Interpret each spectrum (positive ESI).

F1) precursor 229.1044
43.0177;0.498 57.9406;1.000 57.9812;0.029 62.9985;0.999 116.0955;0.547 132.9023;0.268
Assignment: Not annotated. RT 1.0 min.

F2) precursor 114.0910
41.0382;0.062[C3H5+ loss of C3H7NO] 42.0330;0.129[C2H4N+ loss of C4H8O] 42.0457;0.025 43.0178;0.036 43.0532;0.024 44.0490;0.014
53.0376;0.010 55.0539;0.057[C4H7+ loss of C2H5NO] 56.0491;0.026 57.0567;0.017 58.0283;1.000[C2H4NO+ loss of C4H8] 58.0659;0.032
70.0644;0.029 98.0596;0.108[C5H8NO+ loss of CH4] 112.0758;0.024
Assignment: Ion C6H12NO+, likely [M+H]+ of C6H11NO; structure open. RT 1.0 min.
Candidates for C6H11NO [M+H]+, with the chance of each: 1,3-dimethylpyrrolidin-2-one, CC1CCN(C)C1=O, p=13%; 1,5-dimethylpyrrolidin-2-one, CC1CCC(=O)N1C, p=5%; something else, p=82%

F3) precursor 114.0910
41.0375;0.061[C3H5+ loss of C3H7NO] 42.0333;0.030 44.0490;0.036 45.0325;0.029 55.0541;0.095[C4H7+ loss of C2H5NO] 55.9348;0.029
56.0493;0.049[C3H6N+ loss of C3H6O] 56.9641;0.037 57.0695;0.098[C4H9+ loss of C2H3NO] 58.0282;1.000[C2H4NO+ loss of C4H8] 58.0580;0.035 80.0481;0.030
81.0584;0.029 83.0485;0.060[C5H7O+ loss of CH5N] 96.0805;0.022 98.0601;0.103[C5H8NO+ loss of CH4] 99.0676;0.097 114.0912;0.696[precursor]
Assignment: Ion C6H12NO+, likely [M+H]+ of C6H11NO; structure open. RT 1.0 min.
Candidates for C6H11NO [M+H]+, with the chance of each: 1,3-dimethylpyrrolidin-2-one, CC1CCN(C)C1=O, p=31%; something else, p=69%

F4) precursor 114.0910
41.0371;0.073 42.0323;0.144 43.0169;0.041[C2H3O+ loss of C4H9N] 44.0490;0.074[C2H6N+ loss of C4H6O] 45.0160;0.071 53.0375;0.076[C4H5+ loss of C2H7NO]
55.0528;0.072 55.9326;0.066 58.0280;1.000[C2H4NO+ loss of C4H8] 58.0664;0.036 59.0319;0.072 67.9343;0.032
68.9347;0.035 70.0646;0.084[C4H8N+ loss of C2H4O] 72.9369;0.051 80.0501;0.033 98.0610;0.127[C5H8NO+ loss of CH4] 114.0899;0.041[precursor]
Assignment: Ion C6H12NO+, likely [M+H]+ of C6H11NO; structure open. RT 1.0 min.
Candidates for C6H11NO [M+H]+, with the chance of each: 1,3-dimethylpyrrolidin-2-one, CC1CCN(C)C1=O, p=13%; 1,5-dimethylpyrrolidin-2-one, CC1CCC(=O)N1C, p=5%; something else, p=82%

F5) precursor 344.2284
45.0332;0.864[C2H5O+] 45.0581;0.036 87.0430;0.078[C4H7O2+] 89.0597;1.000[C4H9O2+ from *CCOCCO] 89.1064;0.027 89.1261;0.012
133.0853;0.280[C6H13O3+ from *CCOCCOCCO] 134.0873;0.015 177.1116;0.070[C8H17O4+ from *CCOCCOCCOCCO] 284.8473;0.011 344.2291;0.014[precursor]
Assignment: Best structure, with high confidence: heptaethylene glycol, OCCOCCOCCOCCOCCOCCOCCO (C14H30O8, [M+NH4]+). RT 1.1 min.
Candidates for C14H30O8 [M+NH4]+, with the chance of each: heptaethylene glycol, OCCOCCOCCOCCOCCOCCOCCO, p=95%; something else, p=5%

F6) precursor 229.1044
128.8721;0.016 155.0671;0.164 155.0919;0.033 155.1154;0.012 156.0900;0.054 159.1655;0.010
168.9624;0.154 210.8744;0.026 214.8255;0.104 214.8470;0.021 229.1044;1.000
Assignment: Not annotated. RT 1.2 min.

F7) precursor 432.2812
45.0329;0.521[C2H5O+] 45.0672;0.023 73.0638;0.013 87.0431;0.044[C4H7O2+] 89.0589;1.000[C4H9O2+] 91.0751;0.010
131.0699;0.023 133.0856;0.609[C6H13O3+] 133.1441;0.025 175.0956;0.015 177.1113;0.132[C8H17O4+] 221.1382;0.023
239.1483;0.010 265.1648;0.013 371.2290;0.018 415.2537;0.058[C18H39O10+ loss of NH3]
Assignment: [M+NH4]+ of C18H38O10: Nonaethylene glycol, OCCOCCOCCOCCOCCOCCOCCOCCOCCO, or an isomer much like it. Class: Organooxygen compounds. RT 1.3 min.
Candidates for C18H38O10 [M+NH4]+, with the chance of each: Nonaethylene glycol, OCCOCCOCCOCCOCCOCCOCCOCCOCCO, p=43%; something else, p=57%

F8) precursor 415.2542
45.0328;0.363 89.0589;0.883[C4H9O2+ from *CCOCCO] 89.1077;0.026 131.0677;0.023 133.0853;0.896[C6H13O3+ from *CCOCCOCCO] 133.1446;0.030
134.0873;0.025 159.0998;0.024 175.0961;0.060[C8H15O4+] 177.1114;0.457[C8H17O4+ from *CCOCCOCCOCCO] 178.1148;0.024 221.1375;0.033[C10H21O5+ from *CCOCCOCCOCCOCCO]
239.1563;0.025 265.1622;0.066[C12H25O6+ from *CCOCCOCCOCCOCCOCCO] 309.1915;0.053[C14H29O7+ from *CCOCCOCCOCCOCCOCCOCCO] 327.2009;0.041[C14H31O8+ from *OCCOCCOCCOCCOCCOCCOCCO] 371.2268;0.056[C16H35O9+ loss of C2H4O] 415.2538;1.000[precursor]
Assignment: C18H38O10, seen as [M+H]+. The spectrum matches Nonaethylene glycol, OCCOCCOCCOCCOCCOCCOCCOCCOCCO (MSI level 2). RT 1.4 min.

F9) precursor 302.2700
43.0540;0.035 44.0494;0.018 56.0492;0.074[C3H6N+] 57.0697;0.089[C4H9+] 71.0854;0.051[C5H11+] 74.0601;0.267[C3H8NO+]
74.1022;0.012 85.1008;0.031[C6H13+] 88.0755;0.725[C4H10NO+] 102.0549;0.011[C4H8NO2+] 116.0709;0.087 130.0859;0.021
134.0809;0.149 242.2481;0.975[C15H32NO+ loss of C2H4O2] 243.2506;0.026 270.2437;0.014[C16H32NO2+ loss of CH4O] 284.2591;0.107[C17H34NO2+ loss of H2O] 302.2693;1.000[precursor]
Assignment: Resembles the [M+H]+ spectrum of a known compound (CCCCCCCCCCCCCNC(CO)C(=O)O, m/z 288.2533); the precursor differs by +CH2. So [M+H]+ of C17H35NO3. The scaffold is a hypothesis. RT 1.7 min.

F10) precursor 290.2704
41.0381;0.127[C3H5+] 42.0335;0.029 43.0541;0.381[C3H7+] 44.0494;0.111[C2H6N+] 45.0331;0.104[C2H5O+] 56.0497;0.296[C3H6N+]
56.0880;0.015 57.0698;0.297[C4H9+] 58.0655;0.073[C3H8N+] 60.0442;0.036 68.0498;0.013 70.0652;0.030
71.0856;0.051[C5H11+] 74.0599;0.121[C3H8NO+] 88.0755;1.000[C4H10NO+] 89.0793;0.014 118.0859;0.105[C5H12NO2+] 242.2478;0.038
Assignment: Composition C16H36NO3+; not identified further. RT 1.7 min.

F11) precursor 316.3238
41.0382;0.167[C3H5+] 42.0334;0.073[C2H4N+] 43.0538;1.000[C3H7+] 44.0491;0.148[C2H6N+] 45.0333;0.079[C2H5O+] 55.0537;0.025
56.0495;0.078[C3H6N+] 57.0697;0.926[C4H9+] 58.0727;0.012 62.0599;0.011 70.0652;0.373[C4H8N+] 71.0857;0.147[C5H11+]
74.0600;0.151[C3H8NO+] 85.1009;0.029 88.0756;0.639[C4H10NO+] 102.0915;0.017 106.0863;0.100[C4H12NO2+]
Assignment: Ion C19H42NO2+, likely [M+H]+ of C19H41NO2; structure open. RT 1.7 min.
Candidates for C19H41NO2 [M+H]+, with the chance of each: 2-[2-hydroxyethyl(pentadecyl)amino]ethanol, CCCCCCCCCCCCCCCN(CCO)CCO, p=44%; 2-[2-hydroxyethyl(13-methyltetradecyl)amino]ethanol, CC(C)CCCCCCCCCCCCN(CCO)CCO, p=4%; something else, p=52%

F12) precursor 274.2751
41.0376;0.206[C3H5+] 42.0328;0.151[C2H4N+] 43.0537;1.000[C3H7+] 44.0487;0.190[C2H6N+] 45.0331;0.081[C2H5O+] 55.0526;0.021
57.0694;0.453[C4H9+] 58.0649;0.080[C3H8N+] 62.0591;0.015 67.0529;0.012 69.0695;0.018 70.0647;0.447[C4H8N+]
71.0850;0.080[C5H11+] 88.0752;0.190[C4H10NO+] 102.0911;0.047[C5H12NO+] 133.1000;0.012 196.0759;0.011 256.2599;0.012
Assignment: Composition C16H36NO2+; not identified further. RT 1.7 min.
Candidates, with the chance of each: Lauryldiethanolamine, CCCCCCCCCCCCN(CCO)CCO as [M+H]+, p=25%; bis(2-hydroxyethyl)-methyl-undecylazanium, CCCCCCCCCCC[N+](C)(CCO)CCO as [M]+, p=9%; Palmitic acid, CCCCCCCCCCCCCCCC(=O)O as [M+NH4]+, p=5%; dihexyl-bis(2-hydroxyethyl)azanium, CCCCCC[N+](CCO)(CCO)CCCCCC as [M]+, p=4%; CCCCCCCCCCCC[N+](C)(CO)CCO as [M]+ (in silico), p=3%; something else, p=54%

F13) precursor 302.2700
43.0540;0.056[C3H7+] 56.0487;0.086[C3H6N+] 57.0692;0.134[C4H9+] 71.0850;0.047[C5H11+] 74.0594;0.320[C3H8NO+] 88.0753;0.754[C4H10NO+]
88.1214;0.029 116.0699;0.064[C5H10NO2+] 130.0856;0.029 134.0807;0.108[C5H12NO3+] 228.2306;0.034 242.2479;0.865[C15H32NO+ loss of C2H4O2]
243.2519;0.026 246.2420;0.036[C14H32NO2+ loss of C3H4O] 284.2565;0.066[C17H34NO2+ loss of H2O] 284.2904;0.025 287.0490;0.024 302.2687;1.000[precursor]
Assignment: Composition C17H36NO3+; not identified further. RT 1.7 min.

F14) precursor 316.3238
41.0378;0.198[C3H5+] 42.0332;0.144[C2H4N+] 43.0535;1.000[C3H7+] 44.0491;0.212[C2H6N+] 45.0328;0.078[C2H5O+] 55.0537;0.034
57.0695;0.833[C4H9+] 58.0655;0.042[C3H8N+] 62.0596;0.013 68.0486;0.015 70.0647;0.693[C4H8N+] 71.0851;0.115[C5H11+]
74.0593;0.013 85.1008;0.039 88.0752;0.490[C4H10NO+] 88.1227;0.020 102.0908;0.056[C5H12NO+] 106.0861;0.184[C4H12NO2+]
Assignment: Ion C19H42NO2+, likely [M+H]+ of C19H41NO2; structure open. RT 1.8 min.
Candidates for C19H41NO2 [M+H]+, with the chance of each: 2-[2-hydroxyethyl(pentadecyl)amino]ethanol, CCCCCCCCCCCCCCCN(CCO)CCO, p=44%; 2-[2-hydroxyethyl(13-methyltetradecyl)amino]ethanol, CC(C)CCCCCCCCCCCCN(CCO)CCO, p=4%; something else, p=52%

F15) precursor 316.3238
41.0380;0.230[C3H5+] 42.0330;0.125[C2H4N+] 43.0540;1.000[C3H7+] 44.0489;0.274[C2H6N+] 45.0330;0.096[C2H5O+] 55.0539;0.017
56.9636;0.018 57.0697;0.782[C4H9+] 62.0593;0.033 69.0693;0.018 70.0648;0.694[C4H8N+] 71.0852;0.159[C5H11+]
74.0612;0.018 85.1014;0.020 88.0755;0.482[C4H10NO+] 88.1227;0.020 102.0912;0.104[C5H12NO+] 106.0858;0.165[C4H12NO2+]
Assignment: Ion C19H42NO2+, likely [M+H]+ of C19H41NO2; structure open. RT 1.8 min.
Candidates for C19H41NO2 [M+H]+, with the chance of each: 2-[2-hydroxyethyl(pentadecyl)amino]ethanol, CCCCCCCCCCCCCCCN(CCO)CCO, p=44%; 2-[2-hydroxyethyl(13-methyltetradecyl)amino]ethanol, CC(C)CCCCCCCCCCCCN(CCO)CCO, p=4%; something else, p=52%

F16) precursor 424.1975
283.1322;0.678[C18H19O3+] 285.1476;0.137[C18H21O3+] 287.1268;0.096[C17H19O4+] 301.1425;0.183[C18H21O4+] 315.1593;0.073[C19H23O4+] 329.1387;0.426[C19H21O5+ loss of C2H9NO3]
331.1512;0.107[C19H23O5+ loss of C2H7NO3] 343.1535;0.427[C20H23O5+ loss of CH7NO3] 347.1486;0.164[C19H23O6+ loss of C2H7NO2] 357.1331;0.151[C20H21O6+ loss of CH9NO2] 361.1637;0.158[C20H25O6+ loss of CH5NO2] 363.1799;0.074[C20H27O6+ loss of CH3NO2]
371.1484;0.102[C21H23O6+ loss of 2 H2O + NH3] 375.1439;1.000[C20H23O7+ loss of CH7NO] 383.1456;0.120 389.1591;0.691[C21H25O7+ loss of H2O + NH3] 407.1696;0.535[C21H27O8+ loss of NH3] 424.1964;0.324[precursor]
Assignment: Ion C21H30NO8+, likely [M+NH4]+ of C21H26O8; structure open. RT 1.9 min.

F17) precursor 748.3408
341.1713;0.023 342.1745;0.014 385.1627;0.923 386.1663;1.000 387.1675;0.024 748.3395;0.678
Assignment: No annotation. RT 2.0 min.

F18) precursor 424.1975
257.1537;0.025 271.1334;0.026 301.1421;0.119[C18H21O4+] 303.1601;0.028 329.1384;0.152[C19H21O5+ loss of C2H9NO3] 331.1530;0.048[C19H23O5+ loss of C2H7NO3]
347.1473;0.126[C19H23O6+ loss of C2H7NO2] 357.1330;0.062[C20H21O6+ loss of CH9NO2] 361.1632;0.082[C20H25O6+ loss of CH5NO2] 363.1800;0.102[C20H27O6+ loss of CH3NO2] 375.1435;1.000[C20H23O7+ loss of CH7NO] 375.2392;0.026
376.1478;0.038 383.1459;0.478 389.1581;0.089[C21H25O7+ loss of H2O + NH3] 407.1697;0.596[C21H27O8+ loss of NH3] 408.1721;0.027 424.1968;0.278[precursor]
Assignment: Ion C21H30NO8+, likely [M+NH4]+ of C21H26O8; structure open. RT 2.0 min.

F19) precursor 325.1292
43.0176;0.478[C2H3O+] 43.0532;0.081[C3H7+] 57.0332;0.036 71.0489;0.214[C4H7O+] 89.0592;0.979[C4H9O2+] 105.0697;0.041[C8H9+]
109.0647;0.277[C7H9O+] 133.0646;0.259[C9H9O+] 137.0597;0.574[C8H9O2+] 147.0437;0.229[C9H7O2+] 149.0590;0.096[C9H9O2+] 151.0750;0.214[C9H11O2+]
161.0595;0.062[C10H9O2+] 176.0460;0.108[C10H8O3+•] 177.0545;0.052[C10H9O3+] 179.0702;0.272[C10H11O3+] 191.0701;0.263[C11H11O3+] 209.0805;1.000[C11H13O4+]
Assignment: Ion C16H21O7+, likely [M+H]+ of C16H20O7; structure open. RT 2.0 min.
Candidates for C16H20O7 [M+H]+, with the chance of each: COc1cc(C(O)C(C)OC(=O)C2(C)OC2C)cc2c1OCO2 (in silico), p=13%; something else, p=87%

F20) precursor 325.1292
43.0171;1.000[C2H3O+] 43.0534;0.140[C3H7+] 71.0488;0.121[C4H7O+] 77.0389;0.061[C6H5+] 79.0536;0.059[C6H7+] 89.0594;0.081[C4H9O2+]
91.0538;0.073[C7H7+] 103.0539;0.055[C8H7+] 105.0695;0.098[C8H9+] 109.0644;0.238[C7H9O+] 115.0538;0.052[C9H7+] 118.0408;0.149[C8H6O+•]
119.0488;0.065[C8H7O+] 133.0648;0.274[C9H9O+] 137.0595;0.411[C8H9O2+] 147.0437;0.083[C9H7O2+] 151.0751;0.094[C9H11O2+] 176.0465;0.097
Assignment: Ion C16H21O7+, likely [M+H]+ of C16H20O7; structure open. RT 2.0 min.

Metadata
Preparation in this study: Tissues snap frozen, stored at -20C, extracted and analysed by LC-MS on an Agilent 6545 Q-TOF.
Material: nortrilobolide
Run type: standard
Study: Thapsia Chemical Defense
Keywords: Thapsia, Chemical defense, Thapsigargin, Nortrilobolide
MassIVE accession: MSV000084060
